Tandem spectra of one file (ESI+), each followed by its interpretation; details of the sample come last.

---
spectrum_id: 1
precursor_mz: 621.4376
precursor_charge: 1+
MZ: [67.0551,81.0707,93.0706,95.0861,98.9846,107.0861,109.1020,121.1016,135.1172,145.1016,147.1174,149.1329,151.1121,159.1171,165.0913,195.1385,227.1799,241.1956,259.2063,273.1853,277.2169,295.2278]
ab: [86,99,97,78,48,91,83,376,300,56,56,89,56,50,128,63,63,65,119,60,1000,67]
assignment: ["C5H7+","C6H9+","C7H9+","C7H11+",null,"C8H11+","C8H13+","C9H13+","C10H15+","C11H13+","C11H15+","C11H17+","C10H15O+","C12H15+","C10H13O2+","C12H19O2+","C17H23+","C18H25+","C18H27O+","C18H25O2+","C18H29O2+","C18H31O3+"]
-> Composition C36H61O8+; not identified further. tR 17.0 min.

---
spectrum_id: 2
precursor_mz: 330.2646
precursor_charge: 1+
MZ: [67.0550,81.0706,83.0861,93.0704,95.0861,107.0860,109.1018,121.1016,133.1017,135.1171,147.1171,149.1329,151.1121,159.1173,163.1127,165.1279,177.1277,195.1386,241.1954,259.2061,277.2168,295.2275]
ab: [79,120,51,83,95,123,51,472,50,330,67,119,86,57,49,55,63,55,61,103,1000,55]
assignment: [null,"C6H9+","C6H11+","C7H9+","C7H11+","C8H11+","C8H13+","C9H13+","C10H13+","C10H15+","C11H15+","C11H17+","C10H15O+","C12H15+",null,"C11H17O+",null,null,"C18H25+ (loss of H11NO4)","C18H27O+ (loss of H9NO3)","C18H29O2+ (loss of 2 H2O + NH3)","C18H31O3+ (loss of H2O + NH3)"]
-> Level 3: related to the [M+NH4]+ ion of a known compound, CC(CCC1(C)C(C)CCC2(CO)C(CO)=CCCC21)CC(=O)O, with -C2H2 (-26.0157 Da). So [M+NH4]+ of C18H32O4. The scaffold is a hypothesis. tR 17.0 min.

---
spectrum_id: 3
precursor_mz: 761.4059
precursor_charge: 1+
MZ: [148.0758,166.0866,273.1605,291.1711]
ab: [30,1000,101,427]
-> Unassigned. tR 16.4 min.

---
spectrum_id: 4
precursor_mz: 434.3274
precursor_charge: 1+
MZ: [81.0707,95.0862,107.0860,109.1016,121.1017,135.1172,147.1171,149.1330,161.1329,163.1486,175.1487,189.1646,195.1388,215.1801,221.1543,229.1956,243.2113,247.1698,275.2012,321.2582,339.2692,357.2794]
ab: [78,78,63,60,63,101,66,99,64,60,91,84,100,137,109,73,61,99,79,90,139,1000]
assignment: ["C6H9+","C7H11+","C8H11+","C8H13+","C9H13+","C10H15+","C11H15+","C11H17+","C12H17+","C12H19+","C13H19+","C14H21+","C12H19O2+","C16H23+","C14H21O2+","C17H25+","C18H27+","C16H23O2+","C18H27O2+","C24H33+","C24H35O+ (loss of C2H9NO3)","C24H37O2+ (loss of C2H7NO2)"]
-> Tentative composition C26H44NO4+. tR 16.3 min.

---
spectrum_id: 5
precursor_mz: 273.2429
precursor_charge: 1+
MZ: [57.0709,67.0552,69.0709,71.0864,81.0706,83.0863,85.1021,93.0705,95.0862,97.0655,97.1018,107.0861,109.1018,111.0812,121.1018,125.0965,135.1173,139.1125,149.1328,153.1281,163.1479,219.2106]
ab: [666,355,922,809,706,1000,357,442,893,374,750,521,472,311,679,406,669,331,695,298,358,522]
assignment: ["C4H9+","C5H7+","C5H9+","C5H11+","C6H9+","C6H11+","C6H13+","C7H9+","C7H11+","C6H9O+","C7H13+","C8H11+","C8H13+","C7H11O+","C9H13+","C8H13O+","C10H15+","C9H15O+","C11H17+",null,null,null]
-> Likely formula C16H32O3 ([M+H]+, ion C16H33O3+). Likely class: Fatty Acyls. tR 16.9 min.

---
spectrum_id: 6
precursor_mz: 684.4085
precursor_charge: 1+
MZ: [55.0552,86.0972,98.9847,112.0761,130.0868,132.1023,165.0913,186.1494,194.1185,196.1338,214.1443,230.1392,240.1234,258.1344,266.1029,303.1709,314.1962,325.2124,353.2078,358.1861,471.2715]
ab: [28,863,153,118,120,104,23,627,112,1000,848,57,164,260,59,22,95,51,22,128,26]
assignment: [null,"C5H12N+",null,"C6H10NO+","C6H12NO2+","C6H14NO2+",null,"C10H20NO2+","C11H16NO2+","C11H18NO2+","C11H20NO3+","C11H20NO4+","C12H18NO4+","C12H20NO5+","C13H16NO5+",null,"C16H28NO5+","C17H29N2O4+",null,"C17H28NO7+",null]
-> Composition C34H58N3O11+; not identified further. Likely class: Peptidomimetics. tR 17.0 min.

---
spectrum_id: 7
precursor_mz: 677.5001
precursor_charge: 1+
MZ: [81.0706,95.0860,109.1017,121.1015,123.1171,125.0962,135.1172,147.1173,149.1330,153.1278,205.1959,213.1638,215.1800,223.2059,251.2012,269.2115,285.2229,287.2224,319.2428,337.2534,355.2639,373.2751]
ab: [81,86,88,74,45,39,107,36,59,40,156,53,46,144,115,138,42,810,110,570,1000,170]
assignment: ["C6H9+","C7H11+","C8H13+","C9H13+","C9H15+",null,"C10H15+",null,"C11H17+","C10H17O+","C15H25+","C16H21+","C16H23+","C15H27O+","C16H27O2+","C16H29O3+","C20H29O+","C16H31O4+","C24H31+","C24H33O+","C24H35O2+","C24H37O3+"]
-> Likely formula C40H68O8 ([M+H]+, ion C40H69O8+). tR 16.4 min.

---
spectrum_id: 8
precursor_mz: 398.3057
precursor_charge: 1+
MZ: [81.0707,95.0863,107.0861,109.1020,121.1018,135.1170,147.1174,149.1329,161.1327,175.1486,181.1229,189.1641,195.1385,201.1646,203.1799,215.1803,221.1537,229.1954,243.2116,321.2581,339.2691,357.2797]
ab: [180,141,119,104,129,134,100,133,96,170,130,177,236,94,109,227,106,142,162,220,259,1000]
assignment: ["C6H9+","C7H11+","C8H11+","C8H13+","C9H13+","C10H15+","C11H15+","C11H17+","C12H17+","C13H19+","C11H17O2+","C14H21+","C12H19O2+","C15H21+","C15H23+","C16H23+","C14H21O2+","C17H25+","C18H27+","C24H33+ (loss of C2H7NO2)","C24H35O+ (loss of C2H5NO)","C24H37O2+ (loss of C2H3N)"]
-> Tentative composition C26H40NO2+. tR 16.3 min.

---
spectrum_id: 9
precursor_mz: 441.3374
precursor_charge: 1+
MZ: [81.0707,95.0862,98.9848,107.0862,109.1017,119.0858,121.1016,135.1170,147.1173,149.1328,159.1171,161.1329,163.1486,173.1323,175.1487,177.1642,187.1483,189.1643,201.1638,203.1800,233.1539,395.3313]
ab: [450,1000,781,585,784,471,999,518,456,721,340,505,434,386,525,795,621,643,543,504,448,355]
assignment: ["C6H9+","C7H11+",null,"C8H11+","C8H13+","C9H11+","C9H13+","C10H15+","C11H15+","C11H17+","C12H15+","C12H17+","C12H19+","C13H17+","C13H19+","C13H21+","C14H19+","C14H21+","C15H21+","C15H23+","C15H21O2+","C28H43O+ (loss of CH2O2)"]
-> Composition C29H45O3+; not identified further. tR 16.6 min.

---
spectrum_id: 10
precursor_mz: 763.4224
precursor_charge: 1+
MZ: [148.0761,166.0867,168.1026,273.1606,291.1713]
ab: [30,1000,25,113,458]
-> Unassigned. tR 16.3 min.

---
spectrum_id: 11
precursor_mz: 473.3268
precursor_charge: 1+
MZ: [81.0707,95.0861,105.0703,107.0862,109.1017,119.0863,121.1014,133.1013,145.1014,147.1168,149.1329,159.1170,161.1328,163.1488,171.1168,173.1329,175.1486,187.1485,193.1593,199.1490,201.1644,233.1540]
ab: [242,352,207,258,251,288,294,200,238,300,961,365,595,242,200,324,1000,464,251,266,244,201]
assignment: ["C6H9+","C7H11+","C8H9+","C8H11+","C8H13+","C9H11+","C9H13+","C10H13+","C11H13+","C11H15+","C11H17+","C12H15+","C12H17+","C12H19+","C13H15+","C13H17+","C13H19+","C14H19+","C13H21O+","C15H19+","C15H21+","C15H21O2+"]
-> Likely formula C29H44O5 ([M+H]+, ion C29H45O5+). tR 16.4 min.

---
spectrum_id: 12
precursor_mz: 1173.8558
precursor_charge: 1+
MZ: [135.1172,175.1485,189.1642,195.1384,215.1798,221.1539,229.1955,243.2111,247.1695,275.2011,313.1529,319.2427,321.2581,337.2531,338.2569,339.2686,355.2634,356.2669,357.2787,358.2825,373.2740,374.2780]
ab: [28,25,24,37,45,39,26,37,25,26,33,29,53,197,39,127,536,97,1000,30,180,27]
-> Unknown. tR 16.4 min.

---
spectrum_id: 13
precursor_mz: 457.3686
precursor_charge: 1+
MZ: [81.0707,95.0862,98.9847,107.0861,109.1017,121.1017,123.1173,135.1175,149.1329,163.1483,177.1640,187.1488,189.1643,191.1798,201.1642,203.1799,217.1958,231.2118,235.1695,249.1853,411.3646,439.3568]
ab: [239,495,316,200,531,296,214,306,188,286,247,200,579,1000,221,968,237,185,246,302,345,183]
assignment: ["C6H9+","C7H11+",null,"C8H11+","C8H13+","C9H13+","C9H15+","C10H15+","C11H17+","C12H19+","C13H21+","C14H19+","C14H21+","C14H23+","C15H21+","C15H23+","C16H25+","C17H27+","C15H23O2+","C16H25O2+","C29H47O+ (loss of CH2O2)",null]
-> Likely formula C30H48O3 ([M+H]+, ion C30H49O3+). tR 16.6 min.
Candidates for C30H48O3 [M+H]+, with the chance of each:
  Oleanolic acid, CC1(C)CCC2(C(=O)O)CCC3(C)C(=CCC4C5(C)CCC(O)C(C)(C)C5CCC43C)C2C1: 0.30
  Ursolic acid, CC1CCC2(C(=O)O)CCC3(C)C(=CCC4C5(C)CCC(O)C(C)(C)C5CCC43C)C2C1C: 0.15
  CC(C)=C1CCC2(C(=O)O)CCC3(C)C(CCC4C5(C)CCC(O)C(C)(C)C5CCC43C)C12: 0.08
  28-oxoallobetulin, CC1(C)CCC23CCC4(C)C(CCC5C6(C)CCC(O)C(C)(C)C6CCC54C)C2C1OC3=O: 0.04
  Maprounic acid, CC1(C)CCC2(C(=O)O)CC=C3C(C)(CCC4C3(C)CCC3C(C)(C)C(O)CCC43C)C2C1: 0.03
  other: 0.40

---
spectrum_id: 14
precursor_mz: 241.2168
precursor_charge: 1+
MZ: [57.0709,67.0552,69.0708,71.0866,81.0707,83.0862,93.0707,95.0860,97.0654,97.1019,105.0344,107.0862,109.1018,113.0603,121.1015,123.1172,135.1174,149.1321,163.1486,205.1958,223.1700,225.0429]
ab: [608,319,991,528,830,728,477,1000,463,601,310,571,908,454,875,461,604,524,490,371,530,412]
assignment: ["C4H9+","C5H7+","C5H9+","C5H11+","C6H9+","C6H11+","C7H9+","C7H11+","C6H9O+","C7H13+",null,"C8H11+","C8H13+",null,"C9H13+","C9H15+",null,null,"C12H19+ (loss of C3H10O2)","C15H25+ (loss of 2 H2O)",null,null]
-> Level 3: related to FA 18:1, with -C3H6 (-42.0470 Da). Likely C15H28O2, observed as [M+H]+. Likely change: C3H6 fewer (shorter chain). The scaffold is a hypothesis. tR 16.2 min.

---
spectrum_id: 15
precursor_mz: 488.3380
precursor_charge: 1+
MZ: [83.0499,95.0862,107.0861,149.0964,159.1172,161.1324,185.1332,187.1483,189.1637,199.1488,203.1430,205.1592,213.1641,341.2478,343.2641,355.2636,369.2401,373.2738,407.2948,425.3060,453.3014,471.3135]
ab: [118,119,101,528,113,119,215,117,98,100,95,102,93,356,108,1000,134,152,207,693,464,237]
assignment: ["C5H7O+","C7H11+","C8H11+","C10H13O+","C12H15+","C12H17+","C14H17+","C14H19+",null,"C15H19+","C14H19O+","C14H21O+","C16H21+","C23H33O2+","C23H35O2+","C24H35O2+",null,"C24H37O3+","C28H39O2+ (loss of CH7NO3)","C28H41O3+ (loss of CH5NO2)","C29H41O4+ (loss of H2O + NH3)","C29H43O5+ (loss of NH3)"]
-> Composition C29H46NO5+; not identified further. tR 16.2 min.

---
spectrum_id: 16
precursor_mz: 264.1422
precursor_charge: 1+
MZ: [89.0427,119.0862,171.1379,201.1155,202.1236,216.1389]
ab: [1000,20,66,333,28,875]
assignment: ["C4H9S+",null,null,"C13H15NO+•",null,"C14H18NO+ (loss of CH4S)"]
-> Tentative composition C15H22NOS+. tR 16.7 min.

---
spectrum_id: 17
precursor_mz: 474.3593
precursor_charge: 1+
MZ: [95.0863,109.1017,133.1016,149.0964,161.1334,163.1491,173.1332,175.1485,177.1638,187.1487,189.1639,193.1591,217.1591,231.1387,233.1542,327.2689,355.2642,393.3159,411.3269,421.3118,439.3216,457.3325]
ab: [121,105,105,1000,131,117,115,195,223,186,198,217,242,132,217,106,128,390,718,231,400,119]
assignment: ["C7H11+","C8H13+","C10H13+","C10H13O+","C12H17+","C12H19+","C13H17+","C13H19+","C13H21+","C14H19+","C14H21+","C13H21O+","C15H21O+","C15H19O2+","C15H21O2+","C23H35O+","C24H35O2+","C28H41O+ (loss of CH7NO3)","C28H43O2+ (loss of CH5NO2)","C29H41O2+ (loss of 2 H2O + NH3)","C29H43O3+ (loss of H2O + NH3)","C29H45O4+ (loss of NH3)"]
-> Composition C29H48NO4+; not identified further. tR 16.9 min.

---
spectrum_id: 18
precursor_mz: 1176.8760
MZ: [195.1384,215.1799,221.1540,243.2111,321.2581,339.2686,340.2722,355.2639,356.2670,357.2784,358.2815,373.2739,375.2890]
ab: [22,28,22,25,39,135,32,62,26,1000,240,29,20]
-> Not annotated. tR 16.3 min.

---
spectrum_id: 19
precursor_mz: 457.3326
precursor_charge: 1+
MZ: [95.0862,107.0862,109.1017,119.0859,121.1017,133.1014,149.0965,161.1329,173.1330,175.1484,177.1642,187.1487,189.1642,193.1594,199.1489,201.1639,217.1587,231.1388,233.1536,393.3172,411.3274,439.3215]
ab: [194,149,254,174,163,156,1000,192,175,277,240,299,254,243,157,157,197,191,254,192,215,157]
assignment: ["C7H11+","C8H11+","C8H13+","C9H11+","C9H13+","C10H13+","C10H13O+","C12H17+","C13H17+","C13H19+","C13H21+","C14H19+","C14H21+","C13H21O+","C15H19+","C15H21+","C15H21O+",null,"C15H21O2+","C28H41O+ (loss of CH2O2 + H2O)","C28H43O2+ (loss of CH2O2)","C29H43O3+ (loss of H2O)"]
-> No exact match. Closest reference: Betulonic acid, C=C(C)C1CCC2(C(=O)O)CCC3(C)C(CCC4C5(C)CCC(=O)C(C)(C)C5CCC43C)C12 ([M+H]+ 455.3520), shifted by +1.9793 (+O -CH2). That gives C29H44O4 ([M+H]+). The formula is firmer than the structure. tR 16.8 min.

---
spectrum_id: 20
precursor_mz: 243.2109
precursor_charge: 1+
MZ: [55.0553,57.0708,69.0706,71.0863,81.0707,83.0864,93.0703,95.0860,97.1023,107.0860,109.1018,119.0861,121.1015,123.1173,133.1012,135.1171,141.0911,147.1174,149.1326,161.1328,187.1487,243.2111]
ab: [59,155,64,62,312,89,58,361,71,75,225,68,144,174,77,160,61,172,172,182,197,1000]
assignment: ["C4H7+","C4H9+","C5H9+","C5H11+","C6H9+","C6H11+","C7H9+","C7H11+","C7H13+","C8H11+","C8H13+","C9H11+","C9H13+","C9H15+","C10H13+","C10H15+",null,"C11H15+ (loss of C7H12)","C11H17+ (loss of C7H10)","C12H17+ (loss of C6H10)","C14H19+ (loss of C4H8)","C18H27+ (precursor)"]
-> Composition C18H27+; not identified further. tR 16.3 min.

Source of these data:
Species: Mus musculus
Instrument: Q-Exactive
Study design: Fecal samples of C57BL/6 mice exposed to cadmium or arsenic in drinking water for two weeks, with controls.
Method: nanoLC Q-Exactive positive DDA
Material: feces
Medium: drinking water
Strain: C57BL/6
Time: 2 weeks exposure
Study: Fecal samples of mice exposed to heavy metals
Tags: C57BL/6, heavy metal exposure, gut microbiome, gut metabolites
